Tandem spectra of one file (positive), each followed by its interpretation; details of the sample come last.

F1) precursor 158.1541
• 158.1541	100 <C9H20NO+ precursor>
• 102.0915	39 <C5H12NO+ (loss of C4H8)>
• 57.0704	10 <C4H9+>
• 103.0948	2
Assignment: Ion C9H20NO+, likely [M+H]+ of C9H19NO; structure open. Estimated probability 0.98. Elutes at 295 s.

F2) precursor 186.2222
• 186.2222	100 <C12H28N+ precursor>
• 57.0704	78 <C4H9+>
• 71.0859	58 <C5H11+>
• 85.1013	28 <C6H13+>
• 109.1014	15
• 119.9755	15
• 72.0811	13 <C4H10N+>
• 123.1171	13
• 98.0967	10
• 95.0856	9
• 115.1234	7
• 67.0547	7
• 69.0703	6 <C5H9+>
• 109.0650	6
• 57.0340	6
• 124.1206	5
• 85.0650	5
• 58.0737	5
• 100.1122	4 <C6H14N+ (loss of C6H14)>
• 107.0857	4
• 118.9678	4
• 167.1432	4
• 117.9597	4
• 84.9598	4
• 116.9520	4
• 83.0856	4 <C6H11+>
• 81.0701	3
Assignment: The ion is C12H28N+. Class: Organonitrogen compounds. Estimated probability 1.00. Elutes at 298 s.

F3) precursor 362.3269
• 362.3269	100 <C20H44NO4+ precursor>
• 300.2900	46 <C18H38NO2+ (loss of C2H6O2)>
• 301.2934	11
• 256.2636	8 <C16H34NO+>
• 146.1179	6 <C7H16NO2+>
• 132.1023	6 <C6H14NO2+>
• 70.0655	5 <C4H8N+>
• 90.9767	3
Assignment: The ion is C20H44NO4+. Estimated probability 1.00. Elutes at 298 s.

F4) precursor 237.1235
• 194.1182	100 <C11H16NO2+ (loss of HNCO)>
• 179.1073	44 <C11H15O2+ (loss of CH2N2O)>
• 123.0807	34 <C8H11O+>
• 178.0993	30 <C11H14O2+•>
• 137.0966	20 <C9H13O+>
• 121.1016	19 <C9H13+>
• 95.0858	16 <C7H11+>
• 163.0754	16 <C10H11O2+ (loss of C2H6N2O)>
• 107.0856	14 <C8H11+>
• 135.1170	12 <C10H15+>
• 221.1052	11 <C12H15NO3+•>
• 97.0650	11 <C6H9O+>
• 177.1277	10
• 163.1117	10 <C11H15O+ (loss of CH2N2O2)>
• 119.0859	10 <C9H11+>
• 105.0338	9 <C7H5O+>
• 177.0915	9 <C11H13O2+ (loss of CH4N2O)>
• 69.0702	9 <C5H9+>
• 90.9768	9
• 159.1170	9
• 220.0968	9 <C12H14NO3+ (loss of NH3)>
• 115.0757	8 <C6H11O2+>
• 123.1172	8 <C9H15+>
• 109.1014	8 <C8H13+>
• 237.1234	8 <C12H17N2O3+ precursor>
• 219.1386	8
• 81.0701	7 <C6H9+>
• 219.1748	7
• 221.1541	7
• 93.0700	7 <C7H9+>
• 161.1326	7
• 195.1213	7
• 161.0965	6 <C11H13O+ (loss of CH4N2O2)>
• 113.0599	6 <C6H9O2+>
• 180.1099	6
• 139.0760	6 <C8H11O2+ (loss of C4H6N2O)>
Assignment: Ion C12H17N2O3+, likely [M+H]+ of C12H16N2O3; structure open. Estimated probability 0.76. Elutes at 300 s.

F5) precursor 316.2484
• 256.2636	100
• 123.0807	37 <C8H11O+>
• 99.0442	35 <C5H7O2+>
• 99.0805	33 <C6H11O+>
• 97.0650	30 <C6H9O+>
• 95.0856	25 <C7H11+>
• 113.0599	24 <C6H9O2+>
• 88.0758	23
• 101.0599	19 <C5H9O2+>
• 118.0864	18
• 158.1541	15 <C9H20NO+>
• 111.0806	15 <C7H11O+>
• 109.1014	15 <C8H13+>
• 81.0701	13 <C6H9+>
• 121.1013	13 <C9H13+>
• 127.0755	13 <C7H11O2+>
• 125.0602	13 <C7H9O2+>
• 137.0965	12 <C9H13O+>
• 141.0913	12 <C8H13O2+>
• 115.0756	12 <C6H11O2+>
• 102.0915	12
• 123.1172	10 <C9H15+>
• 109.0650	10 <C7H9O+>
• 157.0862	9 <C8H13O3+>
• 83.0857	9 <C6H11+>
• 71.0495	9 <C4H7O+>
• 69.0703	9 <C5H9+>
• 107.0856	9 <C8H11+>
• 111.0443	9 <C6H7O2+>
• 237.1852	9 <C15H25O2+ (loss of C2H9NO2)>
• 57.0340	9 <C3H5O+>
• 59.0497	9 <C3H7O+>
• 93.0700	9 <C7H9+>
• 125.0965	9 <C8H13O+>
• 67.0546	8 <C5H7+>
• 149.0964	8 <C10H13O+>
Assignment: The ion is C17H34NO4+. Estimated probability 0.99. Elutes at 301 s.

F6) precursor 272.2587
• 254.2481	100 <C16H32NO+ (loss of H2O)>
• 272.2586	32 <C16H34NO2+ precursor>
• 255.2515	20
• 100.0758	16 <C5H10NO+>
• 86.0602	8 <C4H8NO+>
Assignment: Ion C16H34NO2+, likely [M+H]+ of C16H33NO2; structure open. Estimated probability 0.81. Elutes at 302 s.
Ranked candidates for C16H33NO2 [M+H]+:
0.11 CCCCCCCCCCCCN1CCOC(O)C1 (in silico)
0.89 other

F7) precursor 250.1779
• 250.1780	100 <C13H25NNaO2+ precursor>
• 59.0496	19 <C3H7O+>
• 57.0704	3 <C4H9+>
• 123.0809	2 <C8H11O+>
• 233.1173	1
• 205.1226	1
• 109.1015	1 <C8H13+>
• 60.0530	1
• 121.1015	1 <C9H13+>
• 191.1069	1
• 83.0858	1 <C6H11+>
• 81.0701	1 <C6H9+>
• 119.0856	1 <C9H11+>
Assignment: The ion is C13H25NNaO2+. Another ion of the same compound would help confirm this. Estimated probability 0.96. Elutes at 304 s.

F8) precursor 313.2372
• 113.0963	100 <C7H13O+>
• 85.1014	89 <C6H13+>
• 295.2265	54 <C18H31O3+ (loss of H2O)>
• 121.1015	48 <C9H13+>
• 95.0856	48 <C7H11+>
• 123.0807	39 <C8H11O+>
• 277.2166	34 <C18H29O2+ (loss of 2 H2O)>
• 221.1902	34 <C15H25O+ (loss of C3H8O3)>
• 139.1122	34 <C9H15O+>
• 81.0701	30 <C6H9+>
• 99.0805	27 <C6H11O+>
• 69.0703	25 <C5H9+>
• 97.0650	25 <C6H9O+>
• 165.1278	23 <C11H17O+>
• 107.0857	23 <C8H11+>
• 109.1015	22 <C8H13+>
• 57.0704	21 <C4H9+>
• 313.2346	21 <C18H33O4+ precursor>
• 93.0699	21 <C7H9+>
• 97.1013	20 <C7H13+>
• 67.0547	18 <C5H7+>
• 125.0965	17 <C8H13O+>
• 99.0442	17 <C5H7O2+>
• 183.1384	15 <C11H19O2+>
• 155.1066	15 <C9H15O2+>
• 279.1595	15
• 137.0964	15 <C9H13O+>
• 169.0861	15 <C9H13O3+>
• 147.1171	15 <C11H15+>
• 123.1171	14 <C9H15+>
• 149.0965	14 <C10H13O+>
• 158.1541	14
• 167.1067	14 <C10H15O2+>
• 297.1707	14
• 83.0857	13 <C6H11+>
• 245.1124	13
Assignment: The ion is C18H33O4+. Estimated probability 0.99. Elutes at 305 s.

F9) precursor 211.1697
• 95.0856	100 <C7H11+>
• 193.1593	66 <C13H21O+ (loss of H2O)>
• 109.1014	57 <C8H13+>
• 123.0807	52 <C8H11O+ (loss of C5H12O)>
• 175.1485	50 <C13H19+ (loss of 2 H2O)>
• 83.0857	43 <C6H11+>
• 81.0701	43 <C6H9+>
• 69.0702	37 <C5H9+>
• 67.0546	36 <C5H7+>
• 119.0858	36
• 55.0548	31 <C4H7+>
• 97.1013	30 <C7H13+>
• 133.1016	25 <C10H13+ (loss of C3H10O2)>
• 93.0700	20 <C7H9+>
• 137.0964	17 <C9H13O+ (loss of C4H10O)>
• 151.1119	17 <C10H15O+ (loss of C3H8O)>
• 211.1699	17 <C13H23O2+ precursor>
• 147.1171	17 <C11H15+ (loss of C2H8O2)>
• 97.0649	17 <C6H9O+>
• 111.0807	15 <C7H11O+>
• 149.1327	15 <C11H17+ (loss of C2H6O2)>
• 107.0858	15 <C8H11+>
• 168.1750	15
• 135.1172	15 <C10H15+ (loss of C3H8O2)>
• 141.1391	15
• 151.1485	14 <C11H19+ (loss of C2H4O2)>
• 105.0701	14 <C8H9+>
• 121.1015	13 <C9H13+ (loss of C4H10O2)>
• 71.0494	12 <C4H7O+>
• 57.0704	12 <C4H9+>
• 73.0399	12
• 167.1547	11
• 85.0649	10 <C5H9O+>
• 125.0965	9 <C8H13O+ (loss of C5H10O)>
• 99.0806	9 <C6H11O+>
• 194.1627	9
Assignment: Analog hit: 12-Hydroxy lauric acid | O=C(O)CCCCCCCCCCCO | [M+H-H2O]+ | delta +12.0000 | +C. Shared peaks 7, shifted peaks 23. Ion formula C13H23O2+. The link is tentative. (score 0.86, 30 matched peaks). Elutes at 307 s.

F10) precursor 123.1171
• 81.0701	100 <C6H9+ (loss of C3H6)>
• 123.1171	63 <C9H15+ precursor>
• 79.0181	28
• 88.0232	28
• 95.0856	18 <C7H11+ (loss of C2H4)>
• 56.9653	13
• 67.0546	13 <C5H7+ (loss of C4H8)>
• 83.0606	11
• 82.0734	7
• 57.0703	7 <C4H9+ (loss of C5H6)>
• 70.0128	6
• 79.0545	5 <C6H7+ (loss of C3H8)>
Assignment: The ion is C9H15+. Estimated probability 1.00. Elutes at 308 s.

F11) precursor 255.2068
• 255.2068	100 <C14H27N2O2+ precursor>
• 113.0711	15 <C5H9N2O+>
• 73.0399	14 <C2H5N2O+>
• 69.0702	14 <C5H9+>
• 97.0649	10 <C6H9O+>
• 83.0857	10 <C6H11+>
• 95.0856	10 <C7H11+>
• 212.2376	8
• 109.1014	7 <C8H13+>
• 97.1013	7 <C7H13+>
• 123.0808	6 <C8H11O+>
• 121.1015	6 <C9H13+>
• 57.0704	6 <C4H9+>
• 99.0806	5 <C6H11O+>
• 81.0701	4 <C6H9+>
• 183.1748	4 <C12H23O+ (loss of C2H4N2O)>
• 137.0966	4 <C9H13O+>
• 88.0758	4 <C4H10NO+>
• 60.0448	4 <C2H6NO+>
• 85.0649	4 <C5H9O+>
• 165.1639	3 <C12H21+ (loss of C2H6N2O2)>
• 99.0441	3 <C5H7O2+>
• 55.0548	3 <C4H7+>
• 111.1170	3 <C8H15+>
• 107.0857	3 <C8H11+>
• 67.0546	3 <C5H7+>
• 123.1169	3 <C9H15+>
• 237.1966	2 <C14H25N2O+ (loss of H2O)>
• 135.1172	2 <C10H15+>
• 213.2415	2
• 71.0858	2 <C5H11+>
• 139.1123	2 <C9H15O+>
• 93.0700	2 <C7H9+>
• 101.0600	2 <C5H9O2+>
• 70.0655	2 <C4H8N+>
• 159.1170	2 <C12H15+ (loss of C2H12N2O2)>
Assignment: The ion is C14H27N2O2+. Estimated probability 0.91. Elutes at 309 s.

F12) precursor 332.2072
• 97.0649	100 <C6H9O+>
• 95.0856	73 <C7H11+>
• 123.0807	47 <C8H11O+>
• 101.0599	40 <C5H9O2+>
• 99.0442	31 <C5H7O2+>
• 109.1014	30 <C8H13+>
• 137.0965	20 <C9H13O+>
• 270.2797	13
• 121.1015	12 <C9H13+>
• 115.0757	12 <C6H11O2+>
• 111.0806	10 <C7H11O+>
• 59.0497	9 <C3H7O+>
• 99.0804	9 <C6H11O+>
• 67.0546	9 <C5H7+>
• 81.0701	8 <C6H9+>
• 157.0863	8 <C8H13O3+>
• 69.0702	7 <C5H9+>
• 74.0967	7
• 98.0683	7
• 135.1171	7 <C10H15+>
• 55.0547	7 <C4H7+>
• 107.0858	6 <C8H11+>
• 139.1121	5 <C9H15O+>
• 113.0600	5 <C6H9O2+>
• 128.9539	5
• 141.0915	5 <C8H13O2+>
• 179.1071	5 <C11H15O2+>
• 79.0545	5 <C6H7+>
• 83.0856	5 <C6H11+>
• 102.0631	5
• 88.0758	5
• 113.0961	5 <C7H13O+>
• 255.1589	4 <C14H23O4+ (loss of C2H7NO2)>
• 125.0964	4 <C8H13O+>
• 110.1048	4
• 139.0758	4 <C8H11O2+>
Assignment: Ion C16H30NO6+, likely [M+NH4]+ of C16H26O6; structure open. Estimated probability 0.93. Elutes at 310 s.

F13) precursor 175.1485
• 175.1485	100 <C13H19+ precursor>
• 119.0858	35 <C9H11+ (loss of C4H8)>
• 133.1015	31 <C10H13+ (loss of C3H6)>
• 147.1172	17 <C11H15+ (loss of C2H4)>
• 105.0700	17 <C8H9+ (loss of C5H10)>
• 93.0700	13 <C7H9+ (loss of C6H10)>
• 95.0855	13 <C7H11+ (loss of C6H8)>
• 91.0543	13 <C7H7+ (loss of C6H12)>
• 81.0700	13 <C6H9+ (loss of C7H10)>
• 107.0857	8 <C8H11+ (loss of C5H8)>
• 67.0546	6 <C5H7+>
• 134.1048	4
• 79.0545	4 <C6H7+ (loss of C7H12)>
• 121.1014	4 <C9H13+ (loss of C4H6)>
• 58.0657	3
• 120.0891	3
• 159.1169	3 <C12H15+ (loss of CH4)>
• 55.0548	2 <C4H7+>
• 117.0704	2 <C9H9+ (loss of C4H10)>
• 69.0702	2 <C5H9+>
• 109.1014	2 <C8H13+ (loss of C5H6)>
• 91.8900	2
• 135.1167	2 <C10H15+ (loss of C3H4)>
• 92.9496	2
• 135.9455	1
• 92.0578	1
Assignment: The ion is C13H19+. Estimated probability 1.00. Elutes at 311 s.
Ranked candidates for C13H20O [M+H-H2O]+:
0.12 2,5,5-trimethyl-1,3,6,7-tetrahydronaphthalen-2-ol, CC1(O)CC=C2C(=CCCC2(C)C)C1
0.03 CC1=CC2=CC(O)CC(C)(C)C2CC1 (in silico)
0.85 other

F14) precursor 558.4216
• 59.0496	100 <C3H7O+>
• 117.0913	38 <C6H13O2+>
• 175.1334	14 <C9H19O3+>
• 57.0340	9 <C3H5O+>
• 233.1748	5 <C12H25O4+>
• 115.0757	5 <C6H11O2+>
Assignment: [M+NH4]+ of C27H56O10: PPG (9), CC(O)COC(C)COC(C)COC(C)COC(C)COC(C)COC(C)COC(C)COC(C)CO. Class: Organooxygen compounds. Estimated probability 0.96. Elutes at 311 s.
Ranked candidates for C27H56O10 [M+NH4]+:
0.96 PPG (9), CC(O)COC(C)COC(C)COC(C)COC(C)COC(C)COC(C)COC(C)COC(C)CO
0.04 other

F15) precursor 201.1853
• 109.1014	100 <C8H13+ (loss of C4H12O2)>
• 95.0856	70 <C7H11+>
• 81.0701	38 <C6H9+>
• 123.1171	27 <C9H15+ (loss of C3H10O2)>
• 114.1154	23
• 67.0546	23 <C5H7+>
• 83.0857	22 <C6H11+>
• 128.1437	20
• 183.1748	20 <C12H23O+ (loss of H2O)>
• 69.0702	17 <C5H9+>
• 165.1641	16 <C12H21+ (loss of 2 H2O)>
• 127.1121	13 <C8H15O+ (loss of C4H10O)>
• 159.1574	12
• 71.0495	11 <C4H7O+>
• 110.1047	11
• 55.0548	10 <C4H7+>
• 97.1014	9 <C7H13+>
• 99.0806	7 <C6H11O+>
• 57.0704	6 <C4H9+>
• 131.9747	6
• 96.0890	5
• 85.0649	5 <C5H9O+>
• 201.1854	5 <C12H25O2+ precursor>
• 116.1073	5
• 159.9693	4
Assignment: Ion C12H25O2+, likely [M+H]+ of C12H24O2; structure open. Estimated probability 0.92. Elutes at 312 s.

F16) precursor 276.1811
• 99.0806	100 <C6H11O+>
• 125.0964	53 <C8H13O+>
• 167.0705	46
• 139.0758	40 <C8H11O2+>
• 213.1125	28 <C11H17O4+ (loss of C2H9NO)>
• 153.0913	27
• 83.0857	25 <C6H11+>
• 167.1069	24 <C10H15O2+>
• 123.1172	22 <C9H15+>
• 95.0856	22 <C7H11+>
• 109.1014	19 <C8H13+>
• 81.0701	18 <C6H9+>
• 227.1279	15 <C12H19O4+ (loss of CH7NO)>
• 157.0497	14
• 199.0974	14 <C10H15O4+ (loss of C3H11NO)>
• 69.0702	13 <C5H9+>
• 85.0650	13 <C5H9O+>
• 123.0808	13 <C8H11O+>
• 149.1328	13 <C11H17+>
• 107.0858	13 <C8H11+>
• 93.0699	12 <C7H9+>
• 181.0861	12 <C10H13O3+ (loss of C3H13NO2)>
• 57.0340	11 <C3H5O+>
• 195.1020	11 <C11H15O3+ (loss of C2H11NO2)>
• 97.1014	11 <C7H13+>
• 55.0547	10 <C4H7+>
• 67.0547	9 <C5H7+>
• 100.0839	7
• 121.1015	7 <C9H13+>
• 165.1277	7 <C11H17O+>
• 57.0704	7 <C4H9+>
• 139.1122	6 <C9H15O+>
• 119.0858	6 <C9H11+>
• 149.0963	6 <C10H13O+>
• 154.0945	5
• 168.0737	5
Assignment: Ion C13H26NO5+, likely [M+NH4]+ of C13H22O5; structure open. Estimated probability 0.99. Elutes at 312 s.

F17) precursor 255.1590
• 195.1386	100 <C12H19O2+ (loss of C2H4O2)>
• 97.0649	61 <C6H9O+>
• 99.0442	51 <C5H7O2+>
• 95.0856	50 <C7H11+>
• 123.0807	40 <C8H11O+>
• 109.1014	40 <C8H13+>
• 69.0702	37 <C5H9+>
• 83.0857	36 <C6H11+>
• 137.0965	32 <C9H13O+>
• 57.0704	24 <C4H9+>
• 121.1014	22 <C9H13+>
• 73.0399	21
• 212.2378	20
• 81.0701	19 <C6H9+>
• 71.0495	19 <C4H7O+>
• 149.1328	19 <C11H17+>
• 197.1654	18
• 55.0547	18 <C4H7+>
• 255.1585	18 <C14H23O4+ precursor>
• 67.0546	16 <C5H7+>
• 139.0757	16 <C8H11O2+>
• 99.0806	15 <C6H11O+>
• 107.0857	14 <C8H11+>
• 97.1013	14 <C7H13+>
• 196.1422	13
• 135.1171	13 <C10H15+>
• 151.1484	13 <C11H19+>
• 60.0449	12
• 123.1171	11 <C9H15+>
• 85.0649	11 <C5H9O+>
• 167.1431	10 <C11H19O+ (loss of C3H4O3)>
• 111.0807	9 <C7H11O+>
• 111.1171	9 <C8H15+>
• 119.0858	9 <C9H11+>
• 177.1279	8 <C12H17O+ (loss of C2H6O3)>
• 159.1171	8 <C12H15+ (loss of C2H8O4)>
Assignment: The ion is C14H23O4+. Estimated probability 0.90. Elutes at 314 s.

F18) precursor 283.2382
• 283.2384	100 <C16H31N2O2+ precursor>
• 193.1957	72 <C14H25+ (loss of C2H6N2O2)>
• 253.2276	41 <C15H29N2O+ (loss of CH2O)>
• 109.1014	36 <C8H13+>
• 95.0856	30 <C7H11+>
• 169.1338	30 <C9H17N2O+>
• 123.1171	27 <C9H15+>
• 137.1329	20 <C10H17+>
• 81.0701	19 <C6H9+>
• 73.0400	12 <C2H5N2O+>
• 194.1991	11
• 57.0704	11 <C4H9+>
• 151.1484	9 <C11H19+>
• 254.2311	8
• 210.2221	8 <C14H28N+ (loss of C2H3NO2)>
• 83.0857	8 <C6H11+>
• 61.0401	7
• 69.0702	7 <C5H9+>
• 140.1439	7 <C9H18N+>
• 55.0547	6 <C4H7+>
• 97.1012	6 <C7H13+>
• 107.0857	6 <C8H11+>
• 121.1015	6 <C9H13+>
• 71.0859	5 <C5H11+>
• 236.2011	4 <C15H26NO+ (loss of CH5NO)>
• 123.0807	4 <C8H11O+>
• 67.0547	4 <C5H7+>
• 93.0700	4 <C7H9+>
• 97.0648	4 <C6H9O+>
• 111.0807	4 <C7H11O+>
• 149.1327	4 <C11H17+>
• 73.0651	4 <C4H9O+>
• 183.1497	4 <C10H19N2O+>
• 137.0964	4 <C9H13O+>
• 169.1783	4
• 80.9481	3
Assignment: Ion formula probably C16H31N2O2+. Estimated probability 0.87. Elutes at 315 s.

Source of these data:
Acquired on: Q Exactive
Run type: blank
Title: Nicotine Feeding Response Metabolomics
